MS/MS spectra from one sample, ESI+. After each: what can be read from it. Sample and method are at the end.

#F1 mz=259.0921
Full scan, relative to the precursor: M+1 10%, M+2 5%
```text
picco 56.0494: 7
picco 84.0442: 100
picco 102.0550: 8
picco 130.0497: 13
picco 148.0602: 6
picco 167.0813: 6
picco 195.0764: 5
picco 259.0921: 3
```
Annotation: The ion is C10H15N2O6+. Estimated probability 1.00. RT = 756 s CE 50.
Peak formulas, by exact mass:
  m/z 56.0494 C3H6N+
  m/z 84.0442 C4H6NO+
  m/z 102.0550 C4H8NO2+
  m/z 130.0497 C5H8NO3+
  m/z 148.0602 C5H10NO4+
  m/z 167.0813 C8H11N2O2+ (loss of C2H4O4)
  m/z 195.0764 C9H11N2O3+ (loss of CH2O2 + H2O)
  m/z 259.0921 precursor

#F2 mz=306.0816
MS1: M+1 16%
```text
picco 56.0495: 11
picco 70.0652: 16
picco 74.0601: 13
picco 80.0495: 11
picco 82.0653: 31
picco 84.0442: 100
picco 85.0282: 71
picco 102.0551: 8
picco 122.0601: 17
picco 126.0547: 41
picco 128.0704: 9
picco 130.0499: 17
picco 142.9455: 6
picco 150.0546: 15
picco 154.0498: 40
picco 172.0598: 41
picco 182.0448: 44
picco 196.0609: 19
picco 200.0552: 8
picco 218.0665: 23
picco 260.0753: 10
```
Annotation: C11H16NO9+; most likely C11H15NO9 as [M+H]+. No structure assigned. Estimated probability 0.99. RT = 751 s CE 50.
Peak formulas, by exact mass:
  m/z 56.0495 C3H6N+
  m/z 70.0652 C4H8N+
  m/z 74.0601 C3H8NO+
  m/z 80.0495 C5H6N+
  m/z 82.0653 C5H8N+
  m/z 84.0442 C4H6NO+
  m/z 85.0282 C4H5O2+
  m/z 102.0551 C4H8NO2+
  m/z 122.0601 C7H8NO+
  m/z 126.0547 C6H8NO2+
  m/z 128.0704 C6H10NO2+
  m/z 130.0499 C5H8NO3+
  m/z 150.0546 C8H8NO2+
  m/z 154.0498 C7H8NO3+
  m/z 172.0598 C7H10NO4+
  m/z 182.0448 C8H8NO4+
  m/z 196.0609 C9H10NO4+
  m/z 200.0552 C8H10NO5+
  m/z 218.0665 C8H12NO6+ (loss of C3H4O3)
  m/z 260.0753 C10H14NO7+ (loss of CH2O2)

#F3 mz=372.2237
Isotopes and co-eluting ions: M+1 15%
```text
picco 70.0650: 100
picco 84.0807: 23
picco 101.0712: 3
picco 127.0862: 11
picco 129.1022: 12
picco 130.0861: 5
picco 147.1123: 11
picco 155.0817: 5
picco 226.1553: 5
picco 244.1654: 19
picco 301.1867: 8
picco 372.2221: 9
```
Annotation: C16H30N5O5+; most likely C16H29N5O5 as [M+H]+. No structure assigned. Estimated probability 1.00. RT = 752 s CE 50.
Peak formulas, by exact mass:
  m/z 70.0650 C4H8N+
  m/z 84.0807 C5H10N+
  m/z 127.0862 C6H11N2O+
  m/z 129.1022 C6H13N2O+
  m/z 130.0861 C6H12NO2+
  m/z 147.1123 C6H15N2O2+
  m/z 155.0817 C7H11N2O2+
  m/z 226.1553 C11H20N3O2+
  m/z 244.1654 C11H22N3O3+
  m/z 301.1867 C13H25N4O4+ (loss of C3H5NO)
  m/z 372.2221 precursor
Ranked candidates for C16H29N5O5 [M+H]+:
  CC(N)C(=O)NCC(=O)N1CCCC1C(=O)NC(CCCCN)C(=O)O (in silico) (0.23)
  none of these (0.77)

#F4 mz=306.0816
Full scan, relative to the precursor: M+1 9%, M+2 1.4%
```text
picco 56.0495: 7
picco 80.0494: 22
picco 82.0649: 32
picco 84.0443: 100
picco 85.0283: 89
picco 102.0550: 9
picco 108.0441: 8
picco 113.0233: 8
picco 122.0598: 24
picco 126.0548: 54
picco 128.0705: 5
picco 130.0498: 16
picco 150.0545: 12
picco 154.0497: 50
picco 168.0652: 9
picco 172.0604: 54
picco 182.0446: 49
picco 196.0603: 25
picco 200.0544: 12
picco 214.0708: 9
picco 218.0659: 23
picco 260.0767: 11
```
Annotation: C11H16NO9+; most likely C11H15NO9 as [M+H]+. No structure assigned. Estimated probability 0.99. RT = 756 s CE 50.
Peak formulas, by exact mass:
  m/z 56.0495 C3H6N+
  m/z 80.0494 C5H6N+
  m/z 82.0649 C5H8N+
  m/z 84.0443 C4H6NO+
  m/z 85.0283 C4H5O2+
  m/z 102.0550 C4H8NO2+
  m/z 108.0441 C6H6NO+
  m/z 113.0233 C5H5O3+
  m/z 122.0598 C7H8NO+
  m/z 126.0548 C6H8NO2+
  m/z 128.0705 C6H10NO2+
  m/z 130.0498 C5H8NO3+
  m/z 150.0545 C8H8NO2+
  m/z 154.0497 C7H8NO3+
  m/z 168.0652 C8H10NO3+
  m/z 172.0604 C7H10NO4+
  m/z 182.0446 C8H8NO4+
  m/z 196.0603 C9H10NO4+
  m/z 200.0544 C8H10NO5+
  m/z 214.0708 C9H12NO5+ (loss of C2H4O4)
  m/z 218.0659 C8H12NO6+ (loss of C3H4O3)
  m/z 260.0767 C10H14NO7+ (loss of CH2O2)

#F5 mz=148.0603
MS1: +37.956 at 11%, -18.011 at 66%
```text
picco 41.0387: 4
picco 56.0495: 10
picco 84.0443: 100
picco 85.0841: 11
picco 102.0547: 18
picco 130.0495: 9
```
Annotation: The ion is C5H10NO4+. Likely class: Carboxylic acids and derivatives. Estimated probability 1.00. RT = 756 s CE 50.
Peak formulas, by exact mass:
  m/z 56.0495 C3H6N+ (loss of C2H4O4)
  m/z 84.0443 C4H6NO+ (loss of CH2O2 + H2O)
  m/z 102.0547 C4H8NO2+ (loss of CH2O2)
  m/z 130.0495 C5H8NO3+ (loss of H2O)

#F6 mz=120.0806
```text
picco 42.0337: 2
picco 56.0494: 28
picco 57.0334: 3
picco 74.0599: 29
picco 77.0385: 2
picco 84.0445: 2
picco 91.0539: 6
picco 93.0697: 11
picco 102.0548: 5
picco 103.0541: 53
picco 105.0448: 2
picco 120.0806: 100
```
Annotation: The ion is C8H10N+. May be an in-source fragment. Estimated probability 1.00. RT = 755 s CE 50.
Peak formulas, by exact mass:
  m/z 56.0494 C3H6N+ (loss of C5H4)
  m/z 77.0385 C6H5+ (loss of C2H5N)
  m/z 91.0539 C7H7+ (loss of CH3N)
  m/z 93.0697 C7H9+ (loss of HCN)
  m/z 103.0541 C8H7+ (loss of NH3)
  m/z 120.0806 precursor

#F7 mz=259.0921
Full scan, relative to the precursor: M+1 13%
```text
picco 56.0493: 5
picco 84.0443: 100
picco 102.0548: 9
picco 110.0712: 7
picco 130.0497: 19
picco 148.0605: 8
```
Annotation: The ion is C10H15N2O6+. Estimated probability 1.00. RT = 752 s CE 50.
Peak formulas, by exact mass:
  m/z 56.0493 C3H6N+
  m/z 84.0443 C4H6NO+
  m/z 102.0548 C4H8NO2+
  m/z 130.0497 C5H8NO3+
  m/z 148.0605 C5H10NO4+

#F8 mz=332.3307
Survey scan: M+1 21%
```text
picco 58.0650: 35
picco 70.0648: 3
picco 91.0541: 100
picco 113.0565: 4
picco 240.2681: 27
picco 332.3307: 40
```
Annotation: The ion is C23H42N+. Estimated probability 1.00. RT = 756 s CE 50.
Peak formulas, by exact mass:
  m/z 58.0650 C3H8N+
  m/z 91.0541 C7H7+
  m/z 240.2681 C16H34N+ (loss of C7H8)
  m/z 332.3307 precursor

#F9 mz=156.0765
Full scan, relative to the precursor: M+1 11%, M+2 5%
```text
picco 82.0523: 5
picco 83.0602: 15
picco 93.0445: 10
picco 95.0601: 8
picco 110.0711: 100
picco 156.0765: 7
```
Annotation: Level 2: histidine | C6H9N3O2 | [M+H]+ | NC(Cc1cnc[nH]1)C(=O)O. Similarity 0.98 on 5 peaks. RT = 753 s CE 50.
Peak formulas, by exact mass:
  m/z 83.0602 C4H7N2+ from *Cc1cnc[nH]1
  m/z 93.0445 C5H5N2+ (loss of CH5NO2)
  m/z 95.0601 C5H7N2+ (loss of CH3NO2)
  m/z 110.0711 C5H8N3+ histidine immonium
  m/z 156.0765 precursor

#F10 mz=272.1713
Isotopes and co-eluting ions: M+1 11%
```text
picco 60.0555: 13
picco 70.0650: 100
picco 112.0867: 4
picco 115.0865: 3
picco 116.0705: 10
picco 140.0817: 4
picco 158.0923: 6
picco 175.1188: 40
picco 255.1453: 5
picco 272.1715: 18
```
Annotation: C11H22N5O3+; most likely C11H21N5O3 as [M+H]+. No structure assigned. Estimated probability 0.99. RT = 754 s CE 50.
Peak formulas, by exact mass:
  m/z 70.0650 C4H8N+
  m/z 112.0867 C5H10N3+
  m/z 116.0705 C5H10NO2+
  m/z 140.0817 C6H10N3O+
  m/z 158.0923 C6H12N3O2+
  m/z 175.1188 C6H15N4O2+ (loss of C5H7NO)
  m/z 255.1453 C11H19N4O3+ (loss of NH3)
  m/z 272.1715 precursor
Ranked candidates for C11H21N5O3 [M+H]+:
  NC(N)=NCCCC(N)C(=O)N1CCCC1C(=O)O (0.40)
  Prolylarginine, N=C(N)NCCCC(NC(=O)C1CCCN1)C(=O)O (0.07)
  none of these (0.53)

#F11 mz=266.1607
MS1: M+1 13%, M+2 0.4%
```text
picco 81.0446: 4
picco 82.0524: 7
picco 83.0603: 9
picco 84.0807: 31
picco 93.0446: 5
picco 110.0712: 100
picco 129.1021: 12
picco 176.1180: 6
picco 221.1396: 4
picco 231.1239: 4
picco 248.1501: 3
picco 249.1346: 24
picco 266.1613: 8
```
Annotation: The ion is C12H20N5O2+. Estimated probability 0.95. RT = 753 s CE 50.
Peak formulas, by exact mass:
  m/z 83.0603 C4H7N2+
  m/z 84.0807 C5H10N+
  m/z 93.0446 C5H5N2+
  m/z 110.0712 C5H8N3+
  m/z 129.1021 C6H13N2O+
  m/z 176.1180 C10H14N3+ (loss of C2H6N2O2)
  m/z 249.1346 C12H17N4O2+ (loss of NH3)
  m/z 266.1613 precursor

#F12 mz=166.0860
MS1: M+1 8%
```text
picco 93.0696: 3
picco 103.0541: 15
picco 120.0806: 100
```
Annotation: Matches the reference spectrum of Phenylalanine. Formula C9H11NO2, ion [M+H]+, structure NC(Cc1ccccc1)C(=O)O. RT = 751 s CE 50.
Peak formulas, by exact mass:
  m/z 93.0696 C7H9+ (loss of C2H3NO2)
  m/z 103.0541 C8H7+ (loss of CH5NO2)
  m/z 120.0806 C8H10N+ (loss of CH2O2)

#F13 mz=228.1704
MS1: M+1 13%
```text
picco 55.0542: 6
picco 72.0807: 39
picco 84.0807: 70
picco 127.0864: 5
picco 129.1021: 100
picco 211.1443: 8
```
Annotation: The ion is C11H22N3O2+. Estimated probability 0.98. RT = 754 s CE 50.
Peak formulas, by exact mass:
  m/z 55.0542 C4H7+
  m/z 72.0807 C4H10N+
  m/z 84.0807 C5H10N+
  m/z 127.0864 C6H11N2O+
  m/z 129.1021 C6H13N2O+ (loss of C5H9NO)
  m/z 211.1443 C11H19N2O2+ (loss of NH3)

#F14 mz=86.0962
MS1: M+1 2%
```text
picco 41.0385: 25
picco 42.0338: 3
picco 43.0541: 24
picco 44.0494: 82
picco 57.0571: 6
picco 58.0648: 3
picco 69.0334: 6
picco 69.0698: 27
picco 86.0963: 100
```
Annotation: The ion is C5H12N+. Estimated probability 1.00. RT = 753 s CE 50.
Peak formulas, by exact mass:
  m/z 41.0385 C3H5+ (loss of C2H7N)
  m/z 42.0338 C2H4N+ (loss of C3H8)
  m/z 43.0541 C3H7+ (loss of C2H5N)
  m/z 44.0494 C2H6N+ (loss of C3H6)
  m/z 58.0648 C3H8N+ (loss of C2H4)
  m/z 69.0698 C5H9+ (loss of NH3)
  m/z 86.0963 precursor

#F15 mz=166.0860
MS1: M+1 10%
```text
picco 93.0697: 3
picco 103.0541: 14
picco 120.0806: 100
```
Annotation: C9H11NO2, seen as [M+H]+. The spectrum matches Phenylalanine, NC(Cc1ccccc1)C(=O)O (MSI level 2). RT = 755 s CE 50.
Peak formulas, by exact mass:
  m/z 93.0697 C7H9+ (loss of C2H3NO2)
  m/z 103.0541 C8H7+ (loss of CH5NO2)
  m/z 120.0806 C8H10N+ (loss of CH2O2)

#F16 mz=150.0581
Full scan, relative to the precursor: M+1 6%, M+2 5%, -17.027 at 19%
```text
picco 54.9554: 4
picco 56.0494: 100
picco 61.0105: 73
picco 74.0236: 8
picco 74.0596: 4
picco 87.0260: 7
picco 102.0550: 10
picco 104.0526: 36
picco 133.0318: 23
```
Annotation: [M+H]+, C5H11NO2S, CSCCC(N)C(=O)O, Methionine [level 2]. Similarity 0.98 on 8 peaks. RT = 754 s CE 50.
Peak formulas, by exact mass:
  m/z 56.0494 C3H6N+ (loss of C2H6O2S)
  m/z 61.0105 C2H5S+ (loss of C3H7NO2)
  m/z 74.0236 C2H4NO2+ (loss of C3H8S)
  m/z 74.0596 C3H8NO+ (loss of C2H4OS)
  m/z 87.0260 C4H7S+ (loss of CH5NO2)
  m/z 102.0550 C4H8NO2+ (loss of CH4S)
  m/z 104.0526 C4H10NS+ (loss of CH2O2)
  m/z 133.0318 C5H9O2S+ (loss of NH3)

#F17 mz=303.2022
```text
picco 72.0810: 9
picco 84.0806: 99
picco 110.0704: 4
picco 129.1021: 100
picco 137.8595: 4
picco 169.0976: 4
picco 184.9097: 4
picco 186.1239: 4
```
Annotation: C13H27N4O4+; most likely C13H26N4O4 as [M+H]+. No structure assigned. Estimated probability 0.97. RT = 755 s CE 50.
Peak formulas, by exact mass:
  m/z 72.0810 C4H10N+
  m/z 84.0806 C5H10N+
  m/z 110.0704 C5H8N3+
  m/z 129.1021 C6H13N2O+
  m/z 169.0976 C8H13N2O2+
  m/z 186.1239 C8H16N3O2+
Ranked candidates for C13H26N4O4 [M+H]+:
  Lys-Val-Gly, CC(C)C(NC(=O)C(N)CCCCN)C(=O)NCC(=O)O (0.10)
  glycylvalyllysine, CC(C)C(NC(=O)CN)C(=O)NC(CCCCN)C(=O)O (0.09)
  none of these (0.81)

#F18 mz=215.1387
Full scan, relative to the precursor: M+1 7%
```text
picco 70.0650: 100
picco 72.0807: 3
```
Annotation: The ion is C10H19N2O3+. Likely class: Carboxylic acids and derivatives. May be an in-source fragment. Estimated probability 1.00. RT = 754 s CE 50.
Peak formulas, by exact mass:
  m/z 70.0650 C4H8N+

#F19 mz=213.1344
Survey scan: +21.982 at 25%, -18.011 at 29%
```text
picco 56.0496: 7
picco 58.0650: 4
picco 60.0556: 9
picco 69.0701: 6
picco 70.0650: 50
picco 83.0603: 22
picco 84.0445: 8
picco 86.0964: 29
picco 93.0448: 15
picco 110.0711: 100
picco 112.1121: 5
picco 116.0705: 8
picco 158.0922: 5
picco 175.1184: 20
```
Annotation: C9H17N4O2+; most likely C9H16N4O2 as [M+H]+. No structure assigned. Likely class: Carboxylic acids and derivatives. Estimated probability 0.94. RT = 753 s CE 50.
Peak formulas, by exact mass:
  m/z 56.0496 C3H6N+
  m/z 58.0650 C3H8N+
  m/z 69.0701 C5H9+
  m/z 70.0650 C4H8N+
  m/z 83.0603 C4H7N2+
  m/z 84.0445 C4H6NO+
  m/z 86.0964 C5H12N+
  m/z 93.0448 C5H5N2+
  m/z 110.0711 C5H8N3+
  m/z 112.1121 C7H14N+
  m/z 116.0705 C5H10NO2+ (loss of C4H7N3)
  m/z 158.0922 C6H12N3O2+ (loss of C3H5N)
  m/z 175.1184 C6H15N4O2+ (loss of C3H2)
Ranked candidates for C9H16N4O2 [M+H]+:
  3-aminopropyl (2S)-2-amino-3-(1H-imidazol-5-yl)propanoate, NCCCOC(=O)C(N)Cc1cnc[nH]1 (0.13)
  NC(Cc1cnc[nH]1)C(=O)NCCCO (in silico) (0.06)
  none of these (0.81)

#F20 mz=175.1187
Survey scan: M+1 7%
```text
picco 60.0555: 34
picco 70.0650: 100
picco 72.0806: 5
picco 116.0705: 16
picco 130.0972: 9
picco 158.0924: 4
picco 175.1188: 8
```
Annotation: [M+H]+ of Arginine (C6H14N4O2); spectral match. N=C(N)NCCCC(N)C(=O)O May be an in-source fragment of F19. RT = 754 s CE 50.
Peak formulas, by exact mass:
  m/z 70.0650 C4H8N+
  m/z 72.0806 C4H10N+
  m/z 116.0705 C5H10NO2+ from *CCCC(N)C(=O)O
  m/z 130.0972 C5H12N3O+ (loss of CH3NO)
  m/z 158.0924 C6H12N3O2+ (loss of NH3)
  m/z 175.1188 precursor

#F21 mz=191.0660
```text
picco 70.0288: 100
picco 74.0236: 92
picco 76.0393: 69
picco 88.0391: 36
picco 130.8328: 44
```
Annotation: C6H11N2O5+; most likely C6H10N2O5 as [M+H]+. No structure assigned. Estimated probability 0.99. RT = 757 s CE 50.
Peak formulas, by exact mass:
  m/z 70.0288 C3H4NO+
  m/z 74.0236 C2H4NO2+
  m/z 76.0393 C2H6NO2+
  m/z 88.0391 C3H6NO2+
Ranked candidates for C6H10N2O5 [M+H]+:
  H-ASP(GLY-OH)-OH, NC(CC(=O)NCC(=O)O)C(=O)O (0.43)
  NC(CC(=O)O)C(=O)NCC(=O)O (0.06)
  none of these (0.51)

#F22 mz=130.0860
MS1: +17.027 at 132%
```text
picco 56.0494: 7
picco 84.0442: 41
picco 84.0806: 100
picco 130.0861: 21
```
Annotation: The ion is C6H12NO2+. May be an in-source fragment. Estimated probability 1.00. RT = 755 s CE 50.
Peak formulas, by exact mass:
  m/z 56.0494 C3H6N+ (loss of C3H6O2)
  m/z 84.0442 C4H6NO+ (loss of C2H6O)
  m/z 84.0806 C5H10N+ (loss of CH2O2)
  m/z 130.0861 precursor

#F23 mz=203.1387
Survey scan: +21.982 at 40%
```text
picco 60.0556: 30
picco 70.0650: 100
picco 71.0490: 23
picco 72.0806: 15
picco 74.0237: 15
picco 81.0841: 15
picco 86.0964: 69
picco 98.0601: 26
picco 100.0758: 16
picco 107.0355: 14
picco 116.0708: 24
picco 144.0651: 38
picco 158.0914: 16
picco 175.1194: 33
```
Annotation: The ion is C9H19N2O3+. Likely class: Carboxylic acids and derivatives. Estimated probability 1.00. RT = 753 s CE 50.
Peak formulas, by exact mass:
  m/z 70.0650 C4H8N+
  m/z 71.0490 C4H7O+
  m/z 72.0806 C4H10N+
  m/z 74.0237 C2H4NO2+
  m/z 86.0964 C5H12N+
  m/z 98.0601 C5H8NO+
  m/z 100.0758 C5H10NO+
  m/z 107.0355 C6H5NO+•
  m/z 116.0708 C5H10NO2+ (loss of C4H9NO)
  m/z 144.0651 C6H10NO3+ (loss of C3H9N)

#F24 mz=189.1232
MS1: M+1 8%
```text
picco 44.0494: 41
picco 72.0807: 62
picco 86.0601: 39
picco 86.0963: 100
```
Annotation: The ion is C8H17N2O3+. May be an in-source fragment. Estimated probability 1.00. RT = 755 s CE 50.
Peak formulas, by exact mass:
  m/z 44.0494 C2H6N+
  m/z 72.0807 C4H10N+
  m/z 86.0601 C4H8NO+
  m/z 86.0963 C5H12N+

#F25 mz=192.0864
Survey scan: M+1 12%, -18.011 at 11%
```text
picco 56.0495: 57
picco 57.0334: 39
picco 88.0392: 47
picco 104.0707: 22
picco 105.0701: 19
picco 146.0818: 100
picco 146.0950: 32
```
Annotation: C7H14NO5+; most likely C7H13NO5 as [M+H]+. No structure assigned. Likely class: Carboxylic acids and derivatives. Estimated probability 0.96. RT = 753 s CE 50.
Peak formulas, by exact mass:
  m/z 56.0495 C3H6N+
  m/z 57.0334 C3H5O+
  m/z 88.0392 C3H6NO2+
  m/z 104.0707 C4H10NO2+ (loss of C3H4O3)
  m/z 146.0818 C6H12NO3+ (loss of CH2O2)
Ranked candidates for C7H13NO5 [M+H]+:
  CC1(C(=O)O)NC(CO)(CO)CO1 (0.34)
  none of these (0.66)

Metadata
Sample origin: Escherichia coli
Mass spectrometer: Thermo Orbitrap Exploris 240
Time: 0 h
Strain: clinical isolate
Material: culture supernatant
Dose: 4x MIC
Title: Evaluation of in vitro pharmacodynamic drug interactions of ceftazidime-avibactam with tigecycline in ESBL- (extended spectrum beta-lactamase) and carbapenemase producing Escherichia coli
